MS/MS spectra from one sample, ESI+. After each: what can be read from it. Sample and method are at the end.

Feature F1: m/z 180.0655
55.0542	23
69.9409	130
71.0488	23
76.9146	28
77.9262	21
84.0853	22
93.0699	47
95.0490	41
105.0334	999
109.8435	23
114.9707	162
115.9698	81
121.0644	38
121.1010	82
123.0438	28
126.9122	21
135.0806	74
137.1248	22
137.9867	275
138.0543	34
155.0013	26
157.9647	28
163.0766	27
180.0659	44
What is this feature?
Composition C9H10NO3+; not identified further.
Annotated peaks: 180.0659 C9H10NO3+ precursor | 105.0334 C7H5O+ | 95.0490 C6H7O+ | 93.0699 C7H9+

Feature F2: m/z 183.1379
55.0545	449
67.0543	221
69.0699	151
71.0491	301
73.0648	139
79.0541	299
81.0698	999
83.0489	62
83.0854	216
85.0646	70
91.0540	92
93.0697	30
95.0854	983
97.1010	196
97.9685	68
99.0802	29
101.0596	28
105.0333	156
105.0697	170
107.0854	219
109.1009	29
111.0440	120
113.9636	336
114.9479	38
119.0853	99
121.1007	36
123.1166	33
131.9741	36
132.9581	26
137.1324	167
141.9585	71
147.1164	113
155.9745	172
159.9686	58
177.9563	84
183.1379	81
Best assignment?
Likely formula C11H18O2 ([M+H]+, ion C11H19O2+).
Annotated peaks: 183.1379 C11H19O2+ precursor | 147.1164 C11H15+ | 137.1324 C10H17+ | 119.0853 C9H11+ | 111.0440 C6H7O2+ | 107.0854 C8H11+ | 105.0697 C8H9+ | 97.1010 C7H13+ | 95.0854 C7H11+ | 91.0540 C7H7+ | 85.0646 C5H9O+ | 83.0854 C6H11+ | 83.0489 C5H7O+ | 81.0698 C6H9+ | 79.0541 C6H7+ | 73.0648 C4H9O+ | 71.0491 C4H7O+ | 69.0699 C5H9+ | 67.0543 C5H7+ | 55.0545 C4H7+

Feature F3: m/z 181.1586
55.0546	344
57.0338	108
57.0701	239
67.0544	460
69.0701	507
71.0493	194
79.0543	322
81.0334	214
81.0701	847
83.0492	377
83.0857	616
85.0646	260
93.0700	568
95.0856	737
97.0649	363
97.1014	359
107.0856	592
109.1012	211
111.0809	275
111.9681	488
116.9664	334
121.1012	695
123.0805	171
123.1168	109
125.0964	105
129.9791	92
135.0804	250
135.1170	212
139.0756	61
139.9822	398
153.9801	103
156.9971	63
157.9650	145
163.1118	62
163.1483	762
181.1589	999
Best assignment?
Composition C12H21O+; not identified further.
Annotated peaks: 181.1589 C12H21O+ precursor | 163.1483 C12H19+ | 135.1170 C10H15+ | 125.0964 C8H13O+ | 123.1168 C9H15+ | 123.0805 C8H11O+ | 121.1012 C9H13+ | 111.0809 C7H11O+ | 109.1012 C8H13+ | 107.0856 C8H11+ | 97.1014 C7H13+ | 97.0649 C6H9O+ | 95.0856 C7H11+ | 93.0700 C7H9+ | 85.0646 C5H9O+ | 83.0857 C6H11+ | 83.0492 C5H7O+ | 81.0701 C6H9+ | 81.0334 C5H5O+ | 79.0543 C6H7+ | 71.0493 C4H7O+ | 69.0701 C5H9+ | 67.0544 C5H7+ | 57.0701 C4H9+ | 57.0338 C3H5O+ | 55.0546 C4H7+

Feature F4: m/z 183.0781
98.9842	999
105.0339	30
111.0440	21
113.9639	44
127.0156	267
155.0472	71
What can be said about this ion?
Triethyl phosphate, CCOP(=O)(OCC)OCC; C6H15O4P, [M+H]+. No standard was run.
Possible structures for C6H15O4P [M+H]+ (probability): Triethyl phosphate, CCOP(=O)(OCC)OCC (0.98) | not listed (0.02)
Annotated peaks: 155.0472 C4H12O4P+ | 127.0156 C2H8O4P+ | 98.9842 H4O4P+

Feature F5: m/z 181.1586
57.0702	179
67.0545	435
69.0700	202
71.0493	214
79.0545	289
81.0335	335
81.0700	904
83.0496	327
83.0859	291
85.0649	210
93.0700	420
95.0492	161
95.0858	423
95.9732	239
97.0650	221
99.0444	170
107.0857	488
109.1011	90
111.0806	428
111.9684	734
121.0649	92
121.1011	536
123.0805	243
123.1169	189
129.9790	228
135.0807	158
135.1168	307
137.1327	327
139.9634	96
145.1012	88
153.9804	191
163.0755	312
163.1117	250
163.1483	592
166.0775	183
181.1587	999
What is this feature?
Composition C12H21O+; not identified further.
Annotated peaks: 181.1587 C12H21O+ precursor | 163.1483 C12H19+ | 137.1327 C10H17+ | 135.1168 C10H15+ | 123.1169 C9H15+ | 123.0805 C8H11O+ | 121.1011 C9H13+ | 111.0806 C7H11O+ | 109.1011 C8H13+ | 107.0857 C8H11+ | 97.0650 C6H9O+ | 95.0858 C7H11+ | 95.0492 C6H7O+ | 93.0700 C7H9+ | 85.0649 C5H9O+ | 83.0859 C6H11+ | 83.0496 C5H7O+ | 81.0700 C6H9+ | 81.0335 C5H5O+ | 79.0545 C6H7+ | 71.0493 C4H7O+ | 69.0700 C5H9+ | 67.0545 C5H7+ | 57.0702 C4H9+

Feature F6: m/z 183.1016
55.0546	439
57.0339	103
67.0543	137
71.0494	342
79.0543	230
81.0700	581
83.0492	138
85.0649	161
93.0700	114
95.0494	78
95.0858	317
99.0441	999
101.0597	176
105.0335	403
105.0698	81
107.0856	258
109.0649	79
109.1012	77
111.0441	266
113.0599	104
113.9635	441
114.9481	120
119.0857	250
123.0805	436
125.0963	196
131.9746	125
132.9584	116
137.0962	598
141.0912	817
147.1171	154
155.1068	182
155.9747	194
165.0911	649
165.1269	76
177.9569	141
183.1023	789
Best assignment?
Composition C10H15O3+; not identified further.
Annotated peaks: 183.1023 C10H15O3+ precursor | 165.0911 C10H13O2+ | 155.1068 C9H15O2+ | 141.0912 C8H13O2+ | 137.0962 C9H13O+ | 125.0963 C8H13O+ | 123.0805 C8H11O+ | 119.0857 C9H11+ | 113.0599 C6H9O2+ | 111.0441 C6H7O2+ | 109.1012 C8H13+ | 109.0649 C7H9O+ | 107.0856 C8H11+ | 105.0698 C8H9+ | 105.0335 C7H5O+ | 101.0597 C5H9O2+ | 99.0441 C5H7O2+ | 95.0858 C7H11+ | 95.0494 C6H7O+ | 93.0700 C7H9+ | 85.0649 C5H9O+ | 83.0492 C5H7O+ | 81.0700 C6H9+ | 79.0543 C6H7+ | 71.0494 C4H7O+ | 67.0543 C5H7+ | 57.0339 C3H5O+ | 55.0546 C4H7+

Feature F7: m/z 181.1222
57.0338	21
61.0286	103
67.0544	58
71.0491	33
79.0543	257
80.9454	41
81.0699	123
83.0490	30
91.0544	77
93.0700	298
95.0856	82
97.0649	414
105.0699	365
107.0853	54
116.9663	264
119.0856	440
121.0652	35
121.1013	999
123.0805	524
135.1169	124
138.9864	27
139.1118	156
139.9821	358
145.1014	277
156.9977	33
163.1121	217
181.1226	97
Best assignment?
Composition C11H17O2+; not identified further.
Annotated peaks: 181.1226 C11H17O2+ precursor | 163.1121 C11H15O+ | 145.1014 C11H13+ | 139.1118 C9H15O+ | 135.1169 C10H15+ | 123.0805 C8H11O+ | 121.1013 C9H13+ | 119.0856 C9H11+ | 107.0853 C8H11+ | 105.0699 C8H9+ | 97.0649 C6H9O+ | 95.0856 C7H11+ | 93.0700 C7H9+ | 91.0544 C7H7+ | 81.0699 C6H9+ | 79.0543 C6H7+ | 67.0544 C5H7+ | 61.0286 C2H5O2+

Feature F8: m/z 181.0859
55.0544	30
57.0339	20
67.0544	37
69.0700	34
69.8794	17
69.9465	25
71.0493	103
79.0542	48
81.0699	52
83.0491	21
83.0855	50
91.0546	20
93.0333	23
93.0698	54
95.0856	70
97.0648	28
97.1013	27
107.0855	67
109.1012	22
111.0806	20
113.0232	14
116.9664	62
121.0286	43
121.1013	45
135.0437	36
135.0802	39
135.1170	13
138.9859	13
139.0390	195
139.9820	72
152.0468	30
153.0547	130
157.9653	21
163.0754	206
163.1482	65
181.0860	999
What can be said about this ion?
Likely formula C10H12O3 ([M+H]+, ion C10H13O3+).
Possible structures for C10H12O3 [M+H]+ (probability): 1-(2,4-Dihydroxyphenyl)-1-butanone, CCCC(=O)c1ccc(O)cc1O (0.07) | 4-hydroxy-6-[(E)-pent-1-enyl]pyran-2-one, CCCC=Cc1cc(O)cc(=O)o1 (0.05) | not listed (0.88)
Annotated peaks: 181.0860 C10H13O3+ precursor | 163.0754 C10H11O2+ | 153.0547 C8H9O3+ | 152.0468 C8H8O3+• | 139.0390 C7H7O3+ | 135.0802 C9H11O+ | 135.0437 C8H7O2+ | 121.0286 C7H5O2+ | 113.0232 C5H5O3+ | 111.0806 C7H11O+ | 109.1012 C8H13+ | 107.0855 C8H11+ | 97.1013 C7H13+ | 97.0648 C6H9O+ | 95.0856 C7H11+ | 93.0698 C7H9+ | 93.0333 C6H5O+ | 91.0546 C7H7+ | 83.0855 C6H11+ | 83.0491 C5H7O+ | 81.0699 C6H9+ | 79.0542 C6H7+ | 71.0493 C4H7O+ | 69.0700 C5H9+ | 67.0544 C5H7+ | 57.0339 C3H5O+ | 55.0544 C4H7+

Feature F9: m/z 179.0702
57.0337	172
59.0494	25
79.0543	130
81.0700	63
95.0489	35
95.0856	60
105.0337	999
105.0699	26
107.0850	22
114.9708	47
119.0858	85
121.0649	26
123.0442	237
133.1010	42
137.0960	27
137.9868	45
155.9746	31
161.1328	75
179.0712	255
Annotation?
Composition C10H11O3+; not identified further. Likely class: Benzene and substituted derivatives.
Possible structures (probability): oxiran-2-ylmethyl benzoate, O=C(OCC1CO1)c1ccccc1 as [M+H]+ (0.08) | 2,3-dihydroxypropyl benzoate, O=C(OCC(O)CO)c1ccccc1 as [M+H-H2O]+ (0.05) | O=C(OCC=CO)c1ccccc1 as [M+H]+ (in silico) (0.03) | not listed (0.84)
Annotated peaks: 179.0712 C10H11O3+ precursor | 123.0442 C7H7O2+ | 105.0337 C7H5O+ | 95.0856 C7H11+ | 81.0700 C6H9+ | 79.0543 C6H7+ | 57.0337 C3H5O+

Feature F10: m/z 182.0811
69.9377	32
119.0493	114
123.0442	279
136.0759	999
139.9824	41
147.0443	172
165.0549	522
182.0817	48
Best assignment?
Neutral formula C9H11NO3 ([M+H]+); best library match Tyrosine, SMILES c1cc(CC(N)C(=O)O)ccc1O. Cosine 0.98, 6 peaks.
Annotated peaks: 182.0817 C9H12NO3+ precursor | 165.0549 C9H9O3+ | 147.0443 C9H7O2+ | 136.0759 C8H10NO+ | 123.0442 C7H7O2+ | 119.0493 C8H7O+

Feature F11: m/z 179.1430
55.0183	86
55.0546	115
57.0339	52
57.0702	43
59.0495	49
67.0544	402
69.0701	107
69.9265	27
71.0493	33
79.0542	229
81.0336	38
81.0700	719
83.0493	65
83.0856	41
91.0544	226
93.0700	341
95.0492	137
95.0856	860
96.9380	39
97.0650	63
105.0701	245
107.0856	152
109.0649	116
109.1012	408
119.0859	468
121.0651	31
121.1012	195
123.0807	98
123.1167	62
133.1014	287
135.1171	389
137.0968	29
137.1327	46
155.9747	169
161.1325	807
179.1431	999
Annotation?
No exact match. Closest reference: 12-Hydroxy lauric acid, O=C(O)CCCCCCCCCCCO ([M+H-2H2O]+ 181.1587), shifted by -2.0157 (-H2). That gives C12H19O+. The scaffold is a hypothesis. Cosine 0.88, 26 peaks.
Annotated peaks: 179.1431 C12H19O+ precursor | 161.1325 C12H17+ | 137.1327 C10H17+ | 137.0968 C9H13O+ | 135.1171 C10H15+ | 133.1014 C10H13+ | 123.1167 C9H15+ | 123.0807 C8H11O+ | 121.1012 C9H13+ | 119.0859 C9H11+ | 109.1012 C8H13+ | 109.0649 C7H9O+ | 107.0856 C8H11+ | 105.0701 C8H9+ | 97.0650 C6H9O+ | 95.0856 C7H11+ | 95.0492 C6H7O+ | 93.0700 C7H9+ | 91.0544 C7H7+ | 83.0856 C6H11+ | 83.0493 C5H7O+ | 81.0700 C6H9+ | 81.0336 C5H5O+ | 79.0542 C6H7+ | 71.0493 C4H7O+ | 69.0701 C5H9+ | 67.0544 C5H7+ | 59.0495 C3H7O+ | 57.0702 C4H9+ | 57.0339 C3H5O+ | 55.0546 C4H7+ | 55.0183 C3H3O+

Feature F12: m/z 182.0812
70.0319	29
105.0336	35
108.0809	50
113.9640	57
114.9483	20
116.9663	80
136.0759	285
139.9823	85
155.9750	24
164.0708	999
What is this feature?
Likely formula C9H11NO3 ([M+H]+, ion C9H12NO3+).
Annotated peaks: 164.0708 C9H10NO2+ | 136.0759 C8H10NO+ | 108.0809 C7H10N+

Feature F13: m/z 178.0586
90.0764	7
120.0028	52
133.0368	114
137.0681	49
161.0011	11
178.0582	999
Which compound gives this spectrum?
Likely formula C6H9N3O2 ([M+Na]+, ion C6H9N3NaO2+).
Possible structures for C6H9N3O2 [M+Na]+ (probability): histidine, NC(Cc1c[nH]cn1)C(=O)O (0.34) | 3-(1-Pyrazolyl)-alanine, NC(Cn1cccn1)C(=O)O (0.03) | not listed (0.63)
Annotated peaks: 178.0582 C6H9N3NaO2+ precursor | 133.0368 C5H6N2NaO+

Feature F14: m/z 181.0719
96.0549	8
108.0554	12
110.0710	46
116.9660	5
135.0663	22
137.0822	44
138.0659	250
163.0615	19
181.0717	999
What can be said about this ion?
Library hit: Theobromine; C7H8N4O2; [M+H]+; Cn1cnc2c1c(=O)[nH]c(=O)n2C. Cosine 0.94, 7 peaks.
Annotated peaks: 181.0717 C7H9N4O2+ precursor | 163.0615 C7H7N4O+ | 138.0659 C6H8N3O+ | 137.0822 C6H9N4+ | 135.0663 C6H7N4+ | 110.0710 C5H8N3+ | 108.0554 C5H6N3+ | 96.0549 C4H6N3+

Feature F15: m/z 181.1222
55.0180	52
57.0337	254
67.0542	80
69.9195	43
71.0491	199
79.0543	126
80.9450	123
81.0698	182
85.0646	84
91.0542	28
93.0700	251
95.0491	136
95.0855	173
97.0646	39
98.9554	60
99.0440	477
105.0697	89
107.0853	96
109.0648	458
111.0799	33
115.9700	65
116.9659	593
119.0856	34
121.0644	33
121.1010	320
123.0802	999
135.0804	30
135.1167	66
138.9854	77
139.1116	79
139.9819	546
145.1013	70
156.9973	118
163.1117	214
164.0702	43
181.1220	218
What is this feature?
Composition C11H17O2+; not identified further.
Annotated peaks: 181.1220 C11H17O2+ precursor | 163.1117 C11H15O+ | 145.1013 C11H13+ | 139.1116 C9H15O+ | 135.1167 C10H15+ | 123.0802 C8H11O+ | 121.1010 C9H13+ | 109.0648 C7H9O+ | 107.0853 C8H11+ | 105.0697 C8H9+ | 99.0440 C5H7O2+ | 95.0855 C7H11+ | 95.0491 C6H7O+ | 93.0700 C7H9+ | 85.0646 C5H9O+ | 81.0698 C6H9+ | 79.0543 C6H7+ | 71.0491 C4H7O+ | 67.0542 C5H7+ | 57.0337 C3H5O+ | 55.0180 C3H3O+

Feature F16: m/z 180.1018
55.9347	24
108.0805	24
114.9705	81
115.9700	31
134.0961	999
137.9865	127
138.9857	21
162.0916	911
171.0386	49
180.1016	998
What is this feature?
Likely formula C10H13NO2 ([M+H]+, ion C10H14NO2+).
Annotated peaks: 180.1016 C10H14NO2+ precursor | 162.0916 C10H12NO+ | 134.0961 C9H12N+

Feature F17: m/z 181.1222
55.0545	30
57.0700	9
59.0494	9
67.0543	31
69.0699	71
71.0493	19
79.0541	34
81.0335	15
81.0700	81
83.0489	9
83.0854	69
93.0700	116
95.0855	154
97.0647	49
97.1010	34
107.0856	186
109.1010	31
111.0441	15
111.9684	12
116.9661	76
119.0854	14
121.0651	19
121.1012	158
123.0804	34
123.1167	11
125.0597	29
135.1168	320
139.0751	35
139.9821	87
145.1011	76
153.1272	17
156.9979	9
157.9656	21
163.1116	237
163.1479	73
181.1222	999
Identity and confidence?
[M+H]+, C11H16O2, CC1(C)CCCC2(C)OC(=O)C=C12, Dihydroactinidiolide [level 2]. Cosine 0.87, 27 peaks.
Annotated peaks: 181.1222 C11H17O2+ precursor | 163.1116 C11H15O+ | 153.1272 C10H17O+ | 145.1011 C11H13+ | 139.0751 C8H11O2+ | 135.1168 C10H15+ | 125.0597 C7H9O2+ | 123.0804 C8H11O+ | 121.1012 C9H13+ | 121.0651 C8H9O+ | 119.0854 C9H11+ | 111.0441 C6H7O2+ | 109.1010 C8H13+ | 107.0856 C8H11+ | 97.0647 C6H9O+ | 95.0855 C7H11+ | 93.0700 C7H9+ | 83.0854 C6H11+ | 81.0700 C6H9+ | 79.0541 C6H7+ | 69.0699 C5H9+ | 67.0543 C5H7+ | 59.0494 C3H7O+ | 57.0700 C4H9+ | 55.0545 C4H7+

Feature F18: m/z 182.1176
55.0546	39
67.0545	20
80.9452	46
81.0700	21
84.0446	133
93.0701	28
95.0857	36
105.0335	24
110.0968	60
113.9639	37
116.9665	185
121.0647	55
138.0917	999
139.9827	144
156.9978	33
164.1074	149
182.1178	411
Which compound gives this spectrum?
Composition C10H16NO2+; not identified further.
Annotated peaks: 182.1178 C10H16NO2+ precursor | 164.1074 C10H14NO+ | 138.0917 C8H12NO+ | 121.0647 C8H9O+ | 110.0968 C7H12N+ | 84.0446 C4H6NO+
